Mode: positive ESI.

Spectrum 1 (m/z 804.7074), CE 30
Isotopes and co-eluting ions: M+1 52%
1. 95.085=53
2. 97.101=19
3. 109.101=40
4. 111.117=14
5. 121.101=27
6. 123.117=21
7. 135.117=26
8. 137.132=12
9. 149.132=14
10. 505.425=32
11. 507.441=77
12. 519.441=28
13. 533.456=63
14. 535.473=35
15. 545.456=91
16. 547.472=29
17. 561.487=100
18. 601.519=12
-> [M+NH4]+ of TG 47:3, C50H90O6 (rule-based lipid annotation). Only the total of carbons and double bonds is known. Retention 1213 s.
Assigned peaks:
95.085 C7H11+
97.101 C7H13+
109.101 C8H13+
111.117 C8H15+
121.101 C9H13+
123.117 C9H15+
135.117 C10H15+
137.132 C10H17+
149.132 C11H17+
505.425 C32H57O4+
507.441 C32H59O4+
519.441 C33H59O4+
533.456 C34H61O4+
545.456 C35H61O4+
547.472 C35H63O4+
561.487 C36H65O4+
601.519 C39H69O4+

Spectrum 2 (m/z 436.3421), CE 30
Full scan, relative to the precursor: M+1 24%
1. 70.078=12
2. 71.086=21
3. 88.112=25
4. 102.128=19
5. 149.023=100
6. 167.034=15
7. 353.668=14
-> Composition C26H46NO4+; not identified further. Likely class: Benzene and substituted derivatives. Retention 1214 s.
Assigned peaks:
71.086 C5H11+
149.023 C8H5O3+
167.034 C8H7O4+

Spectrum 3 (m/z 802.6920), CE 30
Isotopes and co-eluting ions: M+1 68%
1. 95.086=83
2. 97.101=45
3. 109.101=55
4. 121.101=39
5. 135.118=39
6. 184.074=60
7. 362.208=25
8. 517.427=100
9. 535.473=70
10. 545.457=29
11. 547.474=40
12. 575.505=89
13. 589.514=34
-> Lipid: TG 47:4 (C50H88O6, [M+NH4]+). Only the total of carbons and double bonds is known. Retention 1214 s.
Assigned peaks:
95.086 C7H11+
97.101 C7H13+
109.101 C8H13+
121.101 C9H13+
362.208 C21H30O5+•

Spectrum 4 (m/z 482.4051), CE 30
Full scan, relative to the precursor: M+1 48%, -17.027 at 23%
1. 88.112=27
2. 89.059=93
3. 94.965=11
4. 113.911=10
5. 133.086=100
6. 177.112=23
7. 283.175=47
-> Composition C25H56NO7+; not identified further. Retention 1214 s.
Assigned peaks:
283.175 C12H27O7+ (loss of C13H29N)

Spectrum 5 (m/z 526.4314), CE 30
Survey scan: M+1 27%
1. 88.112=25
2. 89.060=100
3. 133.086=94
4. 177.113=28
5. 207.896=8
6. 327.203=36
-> Composition C27H60NO8+; not identified further. Likely class: Organooxygen compounds. Retention 1214 s.

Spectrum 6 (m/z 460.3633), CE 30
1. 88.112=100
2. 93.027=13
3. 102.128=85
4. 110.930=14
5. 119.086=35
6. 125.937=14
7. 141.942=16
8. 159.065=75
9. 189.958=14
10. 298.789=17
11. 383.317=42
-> Composition C25H50NO6+; not identified further. Retention 1214 s.
Assigned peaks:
119.086 C9H11+
159.065 C7H11O4+

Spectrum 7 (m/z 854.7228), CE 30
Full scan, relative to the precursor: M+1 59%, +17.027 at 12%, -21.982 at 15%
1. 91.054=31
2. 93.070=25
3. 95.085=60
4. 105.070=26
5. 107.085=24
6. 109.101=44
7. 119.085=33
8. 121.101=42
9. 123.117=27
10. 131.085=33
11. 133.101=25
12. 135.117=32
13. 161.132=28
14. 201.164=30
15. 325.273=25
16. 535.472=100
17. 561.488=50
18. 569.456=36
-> [M+NH4]+ of TG 51:6, C54H92O6 (rule-based lipid annotation). Retention 1215 s.
Assigned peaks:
91.054 C7H7+
93.070 C7H9+
95.085 C7H11+
105.070 C8H9+
107.085 C8H11+
109.101 C8H13+
119.085 C9H11+
121.101 C9H13+
123.117 C9H15+
131.085 C10H11+
133.101 C10H13+
135.117 C10H15+
161.132 C12H17+
201.164 C15H21+
325.273 C20H37O3+
535.472 C34H63O4+
561.488 C36H65O4+
569.456 C37H61O4+

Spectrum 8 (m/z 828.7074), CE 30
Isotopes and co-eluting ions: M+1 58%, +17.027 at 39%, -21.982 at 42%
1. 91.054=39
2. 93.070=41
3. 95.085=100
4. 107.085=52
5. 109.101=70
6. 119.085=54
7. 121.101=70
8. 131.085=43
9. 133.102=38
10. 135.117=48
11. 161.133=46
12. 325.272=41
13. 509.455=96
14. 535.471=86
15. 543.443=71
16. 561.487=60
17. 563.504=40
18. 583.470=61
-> Composition C52H94NO6+; not identified further. Likely class: Glycerolipids. Retention 1215 s.
Assigned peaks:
91.054 C7H7+
93.070 C7H9+
95.085 C7H11+
107.085 C8H11+
109.101 C8H13+
119.085 C9H11+
121.101 C9H13+
131.085 C10H11+
133.102 C10H13+
135.117 C10H15+
161.133 C12H17+
509.455 C32H61O4+
535.471 C34H63O4+
561.487 C36H65O4+
563.504 C36H67O4+
583.470 C38H63O4+

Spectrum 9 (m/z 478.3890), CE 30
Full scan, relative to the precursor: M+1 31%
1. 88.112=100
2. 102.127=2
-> Composition C29H52NO4+; not identified further. Retention 1215 s.
Assigned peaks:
88.112 C5H14N+

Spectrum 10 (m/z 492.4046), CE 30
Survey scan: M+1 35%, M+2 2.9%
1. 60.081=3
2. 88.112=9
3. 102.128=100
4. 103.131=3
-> Ion formula probably C30H54NO4+. Retention 1215 s.
Assigned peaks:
88.112 C5H14N+
102.128 C6H16N+

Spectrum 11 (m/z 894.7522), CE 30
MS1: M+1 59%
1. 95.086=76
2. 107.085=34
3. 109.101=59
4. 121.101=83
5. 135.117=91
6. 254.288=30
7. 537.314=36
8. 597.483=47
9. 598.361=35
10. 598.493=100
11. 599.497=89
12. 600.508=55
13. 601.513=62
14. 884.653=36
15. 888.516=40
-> Likely formula C57H96O6 ([M+NH4]+, ion C57H100NO6+). Likely class: Glycerolipids. Retention 1215 s.
Assigned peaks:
95.086 C7H11+
107.085 C8H11+
109.101 C8H13+
121.101 C9H13+
135.117 C10H15+
598.493 C39H66O4+•

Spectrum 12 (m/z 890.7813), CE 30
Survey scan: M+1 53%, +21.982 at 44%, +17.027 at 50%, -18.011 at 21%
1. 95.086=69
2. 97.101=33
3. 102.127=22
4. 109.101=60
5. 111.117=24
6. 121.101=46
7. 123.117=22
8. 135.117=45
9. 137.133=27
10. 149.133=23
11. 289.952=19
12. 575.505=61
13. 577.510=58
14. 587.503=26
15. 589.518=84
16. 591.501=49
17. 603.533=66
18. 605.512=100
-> Composition C55H104NO7+; not identified further. Retention 1215 s.
Assigned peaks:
95.086 C7H11+
97.101 C7H13+
109.101 C8H13+
111.117 C8H15+
121.101 C9H13+
123.117 C9H15+
135.117 C10H15+
137.133 C10H17+
149.133 C11H17+
587.503 C38H67O4+
589.518 C38H69O4+
603.533 C39H71O4+
605.512 C38H69O5+

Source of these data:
Instrument: Thermo Orbitrap ID-X Tribrid
Run type: pooled QC
Method: positive mode lipidomics, C18
This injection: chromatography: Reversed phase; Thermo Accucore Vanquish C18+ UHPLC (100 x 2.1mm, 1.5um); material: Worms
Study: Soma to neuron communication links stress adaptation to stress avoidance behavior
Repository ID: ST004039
